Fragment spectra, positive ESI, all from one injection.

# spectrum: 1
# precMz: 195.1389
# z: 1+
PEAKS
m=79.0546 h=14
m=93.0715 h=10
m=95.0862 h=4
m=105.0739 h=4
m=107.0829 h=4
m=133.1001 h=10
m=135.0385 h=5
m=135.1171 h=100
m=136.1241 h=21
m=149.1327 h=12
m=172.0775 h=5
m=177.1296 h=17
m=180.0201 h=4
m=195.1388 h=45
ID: Composition C12H19O2+; not identified further. RT 2.5 min.
Peak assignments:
- 195.1388: precursor
- 149.1327: C11H17+ (loss of CH2O2)
- 135.1171: C10H15+ (loss of C2H4O2)
- 133.1001: C10H13+ (loss of C2H6O2)
- 95.0862: C7H11+ (loss of C5H8O2)
- 79.0546: C6H7+ (loss of C6H12O2)

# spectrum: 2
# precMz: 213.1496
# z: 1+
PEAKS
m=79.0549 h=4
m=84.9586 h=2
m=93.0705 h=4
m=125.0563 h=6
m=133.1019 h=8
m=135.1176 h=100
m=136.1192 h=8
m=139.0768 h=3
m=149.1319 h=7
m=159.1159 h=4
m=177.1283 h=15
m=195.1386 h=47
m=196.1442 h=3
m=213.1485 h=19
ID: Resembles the [M+H]+ spectrum of gamma-Decalactone (CCCCCCC1CCC(=O)O1, m/z 171.1380); the precursor differs by +C2H2O. Likely C12H20O3, observed as [M+H]+. The formula is firmer than the structure. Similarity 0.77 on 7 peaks. RT 2.5 min.
Peak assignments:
- 213.1485: precursor
- 195.1386: C12H19O2+ (loss of H2O)
- 177.1283: C12H17O+ (loss of 2 H2O)
- 135.1176: C10H15+ (loss of C2H6O3)
- 93.0705: C7H9+ (loss of C5H12O3)

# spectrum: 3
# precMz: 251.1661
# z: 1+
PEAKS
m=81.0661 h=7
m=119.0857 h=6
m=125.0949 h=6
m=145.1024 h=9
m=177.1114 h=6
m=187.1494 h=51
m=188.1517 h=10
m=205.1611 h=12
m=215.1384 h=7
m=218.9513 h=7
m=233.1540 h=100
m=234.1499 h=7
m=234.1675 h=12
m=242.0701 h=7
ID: Composition C15H23O3+; not identified further. RT 3.0 min.
Peak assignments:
- 233.1540: C15H21O2+ (loss of H2O)
- 187.1494: C14H19+ (loss of CH2O2 + H2O)
- 145.1024: C11H13+ (loss of C4H10O3)
- 125.0949: C8H13O+ (loss of C7H10O2)
- 119.0857: C9H11+ (loss of C6H12O3)

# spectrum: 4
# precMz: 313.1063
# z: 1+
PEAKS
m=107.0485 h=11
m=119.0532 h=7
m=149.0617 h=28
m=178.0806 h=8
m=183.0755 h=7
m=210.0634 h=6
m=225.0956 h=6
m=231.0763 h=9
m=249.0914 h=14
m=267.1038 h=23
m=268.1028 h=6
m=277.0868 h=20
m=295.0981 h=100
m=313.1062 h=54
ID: Likely formula C18H16O5 ([M+H]+, ion C18H17O5+). RT 3.1 min.
Peak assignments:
- 313.1062: precursor
- 295.0981: C18H15O4+ (loss of H2O)
- 277.0868: C18H13O3+ (loss of 2 H2O)
- 267.1038: C17H15O3+ (loss of CH2O2)
- 249.0914: C17H13O2+ (loss of CH2O2 + H2O)
- 107.0485: C7H7O+

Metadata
Source: Homo sapiens
Mass spectrometer: impact
Study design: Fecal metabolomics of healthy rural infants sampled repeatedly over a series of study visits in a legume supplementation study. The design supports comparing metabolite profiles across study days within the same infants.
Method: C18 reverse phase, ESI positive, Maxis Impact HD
Extract: ethanol-water (9:1)
Time: day 24
Material: feces
Clinical group: healthy
Project: Malawi Legume Study
Repository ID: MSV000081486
